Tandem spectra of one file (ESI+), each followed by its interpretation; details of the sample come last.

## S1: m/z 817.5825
374.2775 10; 373.2742 48 <C24H37O3+>; 356.2672 23; 355.2636 100 <C24H35O2+>; 337.2527 13 <C24H33O+>; 319.2424 7 <C24H31+>; 161.1328 12 <C12H17+>; 159.1171 26 <C12H15+>; 147.1172 11 <C11H15+>; 145.1014 7 <C11H13+>; 135.1170 8; 109.1014 6 <C8H13+>; 95.0857 7 <C7H11+>; 81.0702 10 <C6H9+>
Which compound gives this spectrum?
The ion is C48H81O10+. Likely class: Steroids and steroid derivatives. Retention time: 3.8 min.
Structure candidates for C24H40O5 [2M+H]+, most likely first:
  Muricholic acid, CC(CCC(=O)O)C1CCC2C3C(O)C(O)C4CC(O)CCC4(C)C3CCC12C: 0.30
  none of these: 0.70

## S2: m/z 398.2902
363.3012 5; 346.2462 10; 345.2428 34 <C22H33O3+ loss of 2 H2O + NH3>; 328.2355 22; 327.2322 100 <C22H31O2+ loss of H9NO3>; 309.2216 4 <C22H29O+ loss of H11NO4>; 254.1987 7; 253.1953 39 <C19H25+ loss of C3H15NO5>; 159.1171 5 <C12H15+>; 147.1170 4 <C11H15+>; 145.1014 5 <C11H13+>; 95.0856 7 <C7H11+>; 81.0701 4 <C6H9+>; 70.0655 7
Which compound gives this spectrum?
C22H40NO5+; most likely C22H36O5 as [M+NH4]+. No structure assigned. Likely class: Steroids and steroid derivatives. Retention time: 3.8 min.
Structure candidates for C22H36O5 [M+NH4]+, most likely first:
  Bisnorcholic acid, CC(C(=O)O)C1CCC2C3C(O)CC4CC(O)CCC4(C)C3CC(O)C12C: 0.19
  Dinoravicholic acid, CC(C(=O)O)C1C(O)CC2C3C(O)CC4CC(O)CCC4(C)C3CCC21C: 0.05
  CC12CCC(O)CC1CC(O)C1C3CCC(CCCC(=O)O)C3C(O)CC12: 0.05
  Dinorhyocholic acid, CC(C(=O)O)C1CCC2C3C(O)C(O)C4CC(O)CCC4(C)C3CCC12C: 0.03
  CC(C(=O)O)C1CCC2C3CCC4CC(O)(O)CCC4(C)C3CC(O)C12C: 0.03
  none of these: 0.65

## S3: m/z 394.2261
359.1890 46 <C18H31O5S+ loss of H2O + NH3>; 279.2324 50; 277.2166 82; 149.1328 31 <C11H17+>; 135.1170 41; 123.1170 31 <C9H15+>; 121.1014 44; 109.1014 61 <C8H13+>; 107.0857 34 <C8H11+>; 95.0857 91 <C7H11+>; 93.0701 46 <C7H9+>; 81.0702 100 <C6H9+>; 70.0656 35; 67.0547 78 <C5H7+>
Best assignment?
The ion is C18H36NO6S+. Likely class: Fatty Acyls. Retention time: 3.8 min.

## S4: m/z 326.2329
326.2329 7 <C18H32NO4+ (precursor)>; 308.2223 8 <C18H30NO3+ loss of H2O>; 262.2168 9 <C17H28NO+ loss of CH2O2 + H2O>; 177.1276 13 <C12H17O+ loss of C6H15NO3>; 159.1170 6; 149.1327 12 <C11H17+ loss of C7H15NO4>; 135.1170 15; 133.1013 14; 132.1021 74 <C6H14NO2+ loss of C12H18O2>; 128.1071 7 <C7H14NO+ loss of C11H18O3>; 107.0857 8 <C8H11+>; 93.0700 13 <C7H9+>; 86.0966 100 <C5H12N+>; 81.0701 6 <C6H9+>
Annotation?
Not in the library, but it fragments like JA-L-Ile (CCC=CCC1C(=O)CCC1CC(=O)NC(C(=O)O)C(C)CC) offset by +2.0157 = +H2. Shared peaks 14, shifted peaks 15. Likely C18H31NO4, observed as [M+H]+. The link is tentative. Retention time: 3.8 min.

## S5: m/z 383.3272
366.3203 27; 365.3168 100 <C22H41N2O2+ loss of H2O>; 349.2935 13; 348.2902 52 <C22H38NO2+ loss of H2O + NH3>; 133.1013 5; 121.1014 8; 109.1014 7 <C8H13+>; 107.0857 6 <C8H11+>; 98.0601 5 <C5H8NO+>; 95.0857 12 <C7H11+>; 81.0702 13 <C6H9+>; 72.0812 63 <C4H10N+>; 70.0655 24 <C4H8N+>; 67.0547 8 <C5H7+>
What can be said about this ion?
C22H43N2O3+; most likely C22H42N2O3 as [M+H]+. No structure assigned. Retention time: 3.8 min.

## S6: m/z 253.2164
253.2165 46 <C16H29O2+ (precursor)>; 235.2062 57 <C16H27O+ loss of H2O>; 217.1955 75 <C16H25+ loss of 2 H2O>; 135.1170 74; 133.1014 46; 121.1014 91; 109.1014 61 <C8H13+ loss of C8H16O2>; 107.0857 45 <C8H11+ loss of C8H18O2>; 97.1013 78 <C7H13+ loss of C9H16O2>; 95.0857 100 <C7H11+ loss of C9H18O2>; 83.0858 75 <C6H11+ loss of C10H18O2>; 81.0702 92 <C6H9+ loss of C10H20O2>; 69.0703 94 <C5H9+ loss of C11H20O2>; 67.0547 57 <C5H7+ loss of C11H22O2>
Identity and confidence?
The ion is C16H29O2+. Likely class: Fatty Acyls. Retention time: 3.8 min.

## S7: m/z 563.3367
563.3372 19 <C27H51N2O8S+ (precursor)>; 438.3214 19 <C25H44NO5+ loss of C2H7NO3S>; 277.2167 14 <C18H29O2+>; 144.1021 28 <C7H14NO2+>; 135.1170 23; 126.0222 95 <C2H8NO3S+>; 121.1014 30; 107.0857 12 <C8H11+>; 95.0857 15 <C7H11+>; 93.0700 14 <C7H9+>; 85.0286 100 <C4H5O2+>; 81.0702 17 <C6H9+>; 67.0547 11 <C5H7+>; 60.0813 38 <C3H10N+>
What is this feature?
C27H51N2O8S+; most likely C27H50N2O8S as [M+H]+. No structure assigned. Retention time: 3.8 min.
Structure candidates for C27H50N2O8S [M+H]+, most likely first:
  C[N+](C)(C)CC(CC(=O)[O-])OC(=O)CCCCCCCC=CCCCCCCCC(=O)NCCS(=O)(=O)O (in silico): 0.19
  none of these: 0.81

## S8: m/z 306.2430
306.2432 100 <C19H32NO2+ (precursor)>; 275.2010 6 <C18H27O2+ loss of CH5N>; 274.2170 12 <C18H28NO+ loss of CH4O>; 151.1120 16 <C10H15O+ loss of C9H17NO>; 147.0442 9 <C9H7O2+ loss of C10H25N>; 123.1169 6 <C9H15+ loss of C10H17NO2>; 121.1014 6; 109.1014 6 <C8H13+ loss of C11H19NO2>; 107.0856 5 <C8H11+ loss of C11H21NO2>; 95.0857 11 <C7H11+>; 95.0492 7 <C6H7O+>; 93.0700 13 <C7H9+>; 81.0701 9 <C6H9+>; 69.0703 5 <C5H9+>
What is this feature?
The ion is C19H32NO2+. Retention time: 3.9 min.

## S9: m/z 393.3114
393.3114 41 <C23H41N2O3+ (precursor)>; 375.3009 40 <C23H39N2O2+ loss of H2O>; 293.1387 27; 277.2162 28 <C18H29O2+ loss of C5H12N2O>; 146.0602 100 <C9H8NO+>; 121.1014 19; 109.1014 24 <C8H13+>; 107.0856 19 <C8H11+>; 95.0856 31 <C7H11+>; 93.0701 19 <C7H9+>; 86.0966 33 <C5H12N+>; 84.0810 19 <C5H10N+>; 81.0701 41 <C6H9+>; 67.0547 27 <C5H7+>
What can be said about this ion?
Level 4: C23H40N2O3 | [M+H]+. Retention time: 3.9 min.

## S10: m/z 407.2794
371.2587 49 <C24H35O3+ loss of 2 H2O>; 354.2516 30; 353.2480 100 <C24H33O2+ loss of 3 H2O>; 335.2373 35 <C24H31O+ loss of H8O4>; 307.2425 42 <C23H31+ loss of CH8O5>; 243.1384 45; 213.1640 29 <C16H21+ loss of C8H18O5>; 147.1170 28 <C11H15+>; 145.1014 27 <C11H13+>; 109.1014 34 <C8H13+>; 107.0857 35 <C8H11+>; 95.0856 26 <C7H11+>; 93.0700 27 <C7H9+>; 81.0702 31 <C6H9+>
What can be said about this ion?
Level 3: C24H38O5 | [M+H]+ | 3-alpha-7-beta-12-keto or isomer | CC(CCC(=O)O)C1CCC2C3C(O)CC4CC(O)CCC4(C)C3CC(=O)C12C. Class: Lipids and lipid-like molecules > Steroids and steroid derivatives. Retention time: 3.9 min.

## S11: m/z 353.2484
353.2485 100 <C24H33O2+ (precursor)>; 335.2376 41 <C24H31O+ loss of H2O>; 317.2275 30 <C24H29+ loss of 2 H2O>; 271.1697 60 <C18H23O2+ loss of C6H10>; 253.1591 46 <C18H21O+ loss of C6H12O>; 235.1485 45 <C18H19+ loss of C6H14O2>; 159.1170 37 <C12H15+ loss of C12H18O2>; 157.1015 28 <C12H13+ loss of C12H20O2>; 145.1014 45 <C11H13+>; 133.1013 27; 121.1014 32; 107.0857 27 <C8H11+>; 95.0857 41 <C7H11+>; 81.0701 60 <C6H9+>
Identity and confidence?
Tentative composition C24H33O2+. Co-elutes with S10, which gives this ion as a fragment: possibly formed in the source. Retention time: 3.9 min.

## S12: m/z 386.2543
350.2329 24 <C20H32NO4+ loss of 2 H2O>; 322.2382 22 <C19H32NO3+ loss of CH2O2 + H2O>; 311.2220 54 <C18H31O4+ loss of C2H5NO2>; 304.2277 27 <C19H30NO2+ loss of CH6O4>; 293.2115 100 <C18H29O3+ loss of C2H7NO3>; 275.2010 72 <C18H27O2+ loss of C2H9NO4>; 133.1014 23; 121.1014 31; 109.1013 26 <C8H13+>; 107.0856 23 <C8H11+>; 95.0857 26 <C7H11+>; 93.0700 22 <C7H9+>; 81.0702 40 <C6H9+>; 76.0397 67 <C2H6NO2+>
Annotation?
C20H36NO6+; most likely C20H35NO6 as [M+H]+. No structure assigned. Likely class: Carboxylic acids and derivatives. Retention time: 3.9 min.

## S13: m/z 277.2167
277.2166 49 <C18H29O2+ (precursor)>; 149.1326 21 <C11H17+ loss of C7H12O2>; 135.1171 40; 133.1013 15; 123.1170 23 <C9H15+ loss of C9H14O2>; 121.1014 49; 109.1014 42 <C8H13+ loss of C10H16O2>; 107.0857 34 <C8H11+ loss of C10H18O2>; 95.0856 71 <C7H11+ loss of C11H18O2>; 93.0700 38 <C7H9+ loss of C11H20O2>; 81.0702 100 <C6H9+ loss of C12H20O2>; 79.0546 25 <C6H7+ loss of C12H22O2>; 69.0703 14 <C5H9+>; 67.0547 61 <C5H7+>
What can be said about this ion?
The ion is C18H29O2+. Likely class: Fatty Acyls. Co-elutes with S9, which gives this ion as a fragment: possibly formed in the source. Retention time: 3.9 min.

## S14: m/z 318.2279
283.1908 23 <C16H27O4+ loss of H2O + NH3>; 265.1801 48 <C16H25O3+ loss of 2 H2O + NH3>; 238.1886 17; 237.1853 100 <C15H25O2+ loss of CH7NO3>; 219.1747 50 <C15H23O+ loss of CH9NO4>; 201.1640 55 <C15H21+ loss of CH11NO5>; 153.0912 19 <C9H13O2+ loss of C7H19NO3>; 139.0756 34 <C8H11O2+ loss of C8H21NO3>; 135.1170 18; 121.1014 16; 109.1014 27 <C8H13+>; 95.0857 34 <C7H11+>; 81.0701 30 <C6H9+>; 67.0546 13 <C5H7+>
What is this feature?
C16H32NO5+; most likely C16H28O5 as [M+NH4]+. No structure assigned. Retention time: 3.9 min.

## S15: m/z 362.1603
344.2585 21; 327.1230 57 <C19H19O5+ loss of H2O + NH3>; 295.0971 12 <C18H15O4+ loss of CH9NO2>; 286.1158 18; 285.1125 100 <C17H17O4+ loss of C2H7NO2>; 254.0897 12; 253.0863 65 <C16H13O3+ loss of C3H11NO3>; 211.0757 23 <C14H11O2+ loss of C5H13NO4>; 164.0791 11; 163.0757 15 <C10H11O2+ loss of C9H13NO4>; 95.0857 18 <C7H11+>; 81.0702 27 <C6H9+>; 72.0811 47; 67.0546 19 <C5H7+>
Identity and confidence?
The ion is C19H24NO6+. Retention time: 3.9 min.

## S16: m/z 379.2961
379.2961 49 <C22H39N2O3+ (precursor)>; 363.3013 27; 362.2887 26; 361.2855 100 <C22H37N2O2+ loss of H2O>; 344.2588 44 <C22H34NO2+ loss of H2O + NH3>; 273.1853 13; 245.1903 17 <C17H25O+ loss of C5H14N2O2>; 147.0807 14 <C10H11O+>; 109.1014 22 <C8H13+>; 95.0857 37 <C7H11+>; 81.0702 47 <C6H9+>; 72.0812 95 <C4H10N+>; 70.0655 22 <C4H8N+>; 67.0547 35 <C5H7+>
Which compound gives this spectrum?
Tentative composition C22H39N2O3+. Retention time: 3.9 min.

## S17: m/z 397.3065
397.3066 15 <C22H41N2O4+ (precursor)>; 380.2993 10; 379.2961 41 <C22H39N2O3+ loss of H2O>; 362.2897 6; 362.2693 7 <C22H36NO3+ loss of H2O + NH3>; 361.2855 26 <C22H37N2O2+ loss of 2 H2O>; 332.2589 21 <C21H34NO2+ loss of CH7NO2>; 163.0756 10 <C10H11O2+>; 151.0756 9 <C9H11O2+>; 88.0759 12 <C4H10NO+>; 87.0919 45 <C4H11N2+>; 81.0701 8 <C6H9+>; 70.0655 100 <C4H8N+>; 69.0703 11 <C5H9+>
Which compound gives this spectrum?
Tentative composition C22H41N2O4+. Retention time: 3.9 min.

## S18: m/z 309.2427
277.2166 79 <C18H29O2+ loss of CH4O>; 151.1120 70 <C10H15O+ loss of C9H18O2>; 135.1169 52; 133.1013 46; 121.1014 51; 109.1014 57 <C8H13+>; 107.0857 71 <C8H11+>; 99.0806 65 <C6H11O+>; 95.0857 91 <C7H11+>; 93.0701 89 <C7H9+>; 81.0701 100 <C6H9+>; 79.0545 44 <C6H7+>; 71.0859 82 <C5H11+>; 67.0546 66 <C5H7+>
Which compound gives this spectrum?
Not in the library, but it fragments like FA 18:3;O offset by +14.0157 = +CH2. 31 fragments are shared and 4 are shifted. Ion C19H33O3+, neutral C19H32O3. Suggests one more CH2 (methylated form or homolog). The scaffold is a hypothesis. Retention time: 3.9 min.

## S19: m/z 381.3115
381.3117 100 <C22H41N2O3+ (precursor)>; 365.3167 21; 364.3047 10; 364.2850 16 <C22H38NO3+ loss of NH3>; 363.3010 46 <C22H39N2O2+ loss of H2O>; 346.2745 26 <C22H36NO2+ loss of H2O + NH3>; 113.0598 11 <C6H9O2+>; 109.1012 9 <C8H13+>; 95.0856 13 <C7H11+>; 81.0701 12 <C6H9+>; 72.0812 79 <C4H10N+>; 70.0655 24 <C4H8N+>; 69.0703 9 <C5H9+>; 67.0546 9 <C5H7+>
Best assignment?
C22H41N2O3+; most likely C22H40N2O3 as [M+H]+. No structure assigned. Retention time: 3.9 min.
Structure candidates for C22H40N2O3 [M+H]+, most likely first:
  CCCCCC(O)C=CC1CCC(=O)C1CCCCC(=O)NCCCCN (in silico): 0.10
  none of these: 0.90

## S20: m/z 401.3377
401.3382 13 <C22H45N2O4+ (precursor)>; 384.3313 13; 383.3274 51 <C22H43N2O3+ loss of H2O>; 366.3200 14; 365.3167 62 <C22H41N2O2+ loss of 2 H2O>; 337.2936 13; 336.2900 53 <C21H38NO2+ loss of CH7NO2>; 318.2792 14 <C21H36NO+ loss of CH9NO3>; 135.1170 11; 121.1013 14; 95.0856 19 <C7H11+>; 81.0701 15 <C6H9+>; 70.0655 100 <C4H8N+>; 58.0657 18 <C3H8N+>
What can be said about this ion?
C22H45N2O4+; most likely C22H44N2O4 as [M+H]+. No structure assigned. Retention time: 4.0 min.

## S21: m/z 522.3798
191.1067 24 <C12H15O2+>; 161.1327 25 <C12H17+>; 149.0963 43 <C10H13O+>; 147.1172 26 <C11H15+>; 147.0765 32; 132.1021 91 <C6H14NO2+>; 130.0502 42 <C5H8NO3+>; 122.0273 22; 119.0856 29 <C9H11+>; 109.1013 33 <C8H13+>; 107.0857 29 <C8H11+>; 95.0857 32 <C7H11+>; 86.0966 100 <C5H12N+>; 81.0702 31 <C6H9+>
Which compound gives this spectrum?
C30H52NO6+; most likely C30H51NO6 as [M+H]+. No structure assigned. Retention time: 4.0 min.

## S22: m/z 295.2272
295.2270 35 <C18H31O3+ (precursor)>; 277.2166 57 <C18H29O2+ loss of H2O>; 171.1384 30 <C10H19O2+ loss of C8H12O>; 147.1171 25 <C11H15+ loss of C7H16O3>; 135.1171 34; 133.1014 24; 121.1014 46; 109.1013 50 <C8H13+ loss of C10H18O3>; 107.0856 41 <C8H11+ loss of C10H20O3>; 95.0856 84 <C7H11+>; 93.0700 39 <C7H9+>; 81.0701 100 <C6H9+>; 79.0545 24 <C6H7+>; 67.0547 76 <C5H7+>
What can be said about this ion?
The ion is C18H31O3+. Retention time: 4.0 min.

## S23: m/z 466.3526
413.3053 53 <C27H41O3+ loss of 2 H2O + NH3>; 396.2983 29; 395.2948 100 <C27H39O2+ loss of H9NO3>; 271.2059 20; 270.1979 23; 253.1953 40 <C19H25+>; 211.1483 78 <C16H19+>; 209.1326 29 <C16H17+>; 175.1190 26; 129.0700 19 <C10H9+>; 97.1013 20 <C7H13+>; 95.0856 34 <C7H11+>; 85.0286 22 <C4H5O2+>; 81.0701 28 <C6H9+>
Identity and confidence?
The ion is C27H48NO5+. Likely class: Steroids and steroid derivatives. Retention time: 4.0 min.

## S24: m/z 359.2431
291.1957 25 <C18H27O3+ loss of CH8O3>; 273.1852 24 <C18H25O2+ loss of CH10O4>; 217.1437 17 <C11H21O4+ loss of C8H14O2>; 163.0756 100 <C10H11O2+ loss of C9H24O4>; 139.1119 25 <C9H15O+>; 125.0963 18 <C8H13O+>; 121.1013 41; 109.1014 20 <C8H13+>; 107.0857 18 <C8H11+>; 105.0337 35 <C7H5O+>; 95.0857 22 <C7H11+>; 93.0700 19 <C7H9+>; 81.0701 29 <C6H9+>; 67.0547 19 <C5H7+>
Which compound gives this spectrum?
Level 4: C19H34O6 | [M+H]+. Retention time: 4.0 min.

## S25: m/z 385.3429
385.3430 46 <C22H45N2O3+ (precursor)>; 368.3360 24; 367.3325 100 <C22H43N2O2+ loss of H2O>; 351.3092 18; 350.3058 76 <C22H40NO2+ loss of H2O + NH3>; 135.1170 6; 121.1014 8; 109.1014 5 <C8H13+>; 95.0857 10 <C7H11+>; 81.0701 9 <C6H9+>; 73.0652 5 <C4H9O+>; 72.0811 70 <C4H10N+>; 70.0655 4 <C4H8N+>; 67.0547 5 <C5H7+>
Identity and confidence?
C22H45N2O3+; most likely C22H44N2O3 as [M+H]+. No structure assigned. Retention time: 4.0 min.

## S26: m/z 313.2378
295.2272 100 <C18H31O3+ loss of H2O>; 277.2166 68 <C18H29O2+ loss of 2 H2O>; 169.1226 29 <C10H17O2+ loss of C8H16O2>; 149.0600 96; 141.1276 76; 135.1170 33; 109.1014 40 <C8H13+>; 99.0806 36 <C6H11O+>; 97.1013 26 <C7H13+>; 95.0857 54 <C7H11+>; 93.0701 27 <C7H9+>; 81.0702 56 <C6H9+>; 71.0859 48 <C5H11+>; 67.0547 38 <C5H7+>
Annotation?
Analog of FA 18:2;O; mass difference +15.9949, +O. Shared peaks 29, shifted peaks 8. Formula C18H32O4, [M+H]+. The formula is firmer than the structure. Retention time: 4.0 min.

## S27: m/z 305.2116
269.1755 8; 223.1696 15 <C14H23O2+ loss of C5H6O>; 191.1432 12 <C13H19O+ loss of C6H10O2>; 180.1021 11; 173.1328 19 <C13H17+ loss of C6H12O3>; 151.1120 8 <C10H15O+ loss of C9H14O2>; 149.0964 100 <C10H13O+ loss of C9H16O2>; 109.1014 9 <C8H13+ loss of C11H16O3>; 109.0651 9 <C7H9O+ loss of C12H20O2>; 107.0857 11 <C8H11+ loss of C11H18O3>; 95.0857 19 <C7H11+>; 95.0493 10 <C6H7O+>; 81.0702 15 <C6H9+>; 67.0547 8 <C5H7+>
Best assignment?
The ion is C19H29O3+. Retention time: 4.1 min.

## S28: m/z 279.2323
279.2322 18 <C18H31O2+ (precursor)>; 219.0572 8; 137.1327 13 <C10H17+ loss of C8H14O2>; 135.1170 10; 123.1170 19 <C9H15+ loss of C9H16O2>; 121.1013 15; 109.1013 39 <C8H13+ loss of C10H18O2>; 107.0857 11 <C8H11+ loss of C10H20O2>; 95.0857 91 <C7H11+ loss of C11H20O2>; 93.0700 13 <C7H9+ loss of C11H22O2>; 83.0858 9 <C6H11+ loss of C12H20O2>; 81.0702 100 <C6H9+ loss of C12H22O2>; 69.0703 11 <C5H9+>; 67.0547 69 <C5H7+>
Which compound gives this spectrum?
The ion is C18H31O2+. Likely class: Fatty Acyls. Retention time: 4.1 min.

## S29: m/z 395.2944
395.2950 100 <C27H39O2+ (precursor)>; 211.1483 19 <C16H19+ loss of C11H20O2>; 197.1327 17 <C15H17+ loss of C12H22O2>; 159.1170 16 <C12H15+>; 157.1014 67 <C12H13+>; 145.1014 26 <C11H13+>; 143.0857 15 <C11H11+>; 131.0857 17 <C10H11+>; 109.1013 18 <C8H13+>; 107.0857 14 <C8H11+>; 105.0701 16 <C8H9+>; 95.0857 28 <C7H11+>; 93.0701 14 <C7H9+>; 81.0701 97 <C6H9+>
Best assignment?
The ion is C27H39O2+. Likely class: Steroids and steroid derivatives. Retention time: 4.1 min.

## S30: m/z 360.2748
275.2010 85 <C18H27O2+ loss of CH11NO3>; 195.1382 43 <C12H19O2+ loss of C7H19NO3>; 173.1175 46 <C9H17O3+ loss of C10H21NO2>; 163.0756 100 <C10H11O2+ loss of C9H27NO3>; 159.1171 41 <C12H15+>; 155.1069 55 <C9H15O2+>; 133.1014 45; 121.1014 53; 109.1014 55 <C8H13+>; 107.0857 69 <C8H11+>; 95.0857 55 <C7H11+>; 93.0701 51 <C7H9+>; 81.0702 81 <C6H9+>; 67.0547 46 <C5H7+>
Which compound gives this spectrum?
The ion is C19H38NO5+. Retention time: 4.1 min.

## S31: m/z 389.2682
389.2681 31 <C24H37O4+ (precursor)>; 372.2619 27; 371.2587 67 <C24H35O3+ loss of H2O>; 353.2483 42 <C24H33O2+ loss of 2 H2O>; 335.2375 29 <C24H31O+ loss of 3 H2O>; 326.2564 47; 325.2531 100 <C23H33O+ loss of CH2O2 + H2O>; 159.1171 23 <C12H15+>; 149.0236 26 <C8H5O3+>; 148.1204 20; 147.1171 94 <C11H15+>; 145.1015 46 <C11H13+>; 95.0857 22 <C7H11+>; 81.0702 21 <C6H9+>
What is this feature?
The ion is C24H37O4+. Likely class: Steroids and steroid derivatives. Retention time: 4.1 min.

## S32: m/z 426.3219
374.2777 10; 373.2744 31 <C24H37O3+ loss of 2 H2O + NH3>; 356.2671 29; 355.2637 100 <C24H35O2+ loss of H9NO3>; 337.2530 8 <C24H33O+ loss of H11NO4>; 319.2423 6; 245.1540 6; 227.1434 4 <C16H19O+ loss of C8H25NO4>; 213.1640 7 <C16H21+>; 209.1328 4 <C16H17+>; 199.1483 4 <C15H19+>; 159.1171 6 <C12H15+>; 147.1170 4 <C11H15+>; 145.1014 5 <C11H13+>
What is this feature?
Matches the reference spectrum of cholic acid. Formula C24H40O5, ion [M+NH4]+, structure CC(CCC(=O)O)C1CCC2C3C(O)CC4CC(O)CCC4(C)C3CC(O)C12C. No standard was run, so an isomer is possible. Retention time: 4.1 min.

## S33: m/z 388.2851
388.2849 26 <C24H38NO3+ (precursor)>; 372.2622 17; 371.2588 65 <C24H35O3+ loss of NH3>; 353.2482 42 <C24H33O2+ loss of H2O + NH3>; 335.2379 21 <C24H31O+ loss of 2 H2O + NH3>; 326.2566 28; 325.2531 100 <C23H33O+ loss of CH5NO2>; 161.1327 16 <C12H17+>; 147.1171 79 <C11H15+>; 145.1015 33 <C11H13+>; 133.1014 17; 105.0700 16 <C8H9+>; 95.0857 21 <C7H11+>; 81.0701 18 <C6H9+>
Best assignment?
The ion is C24H38NO3+. Likely class: Steroids and steroid derivatives. Retention time: 4.1 min.

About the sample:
Organism or sample type: Mus musculus
Acquired on: Q Exactive
Study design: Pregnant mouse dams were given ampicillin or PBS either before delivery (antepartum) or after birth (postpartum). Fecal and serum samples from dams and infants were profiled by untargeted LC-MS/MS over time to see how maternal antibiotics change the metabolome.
Material: feces
Method: C18 positive mode DDA Q Exactive
Dataset: Maternal Infant Mouse Antibiotics
MassIVE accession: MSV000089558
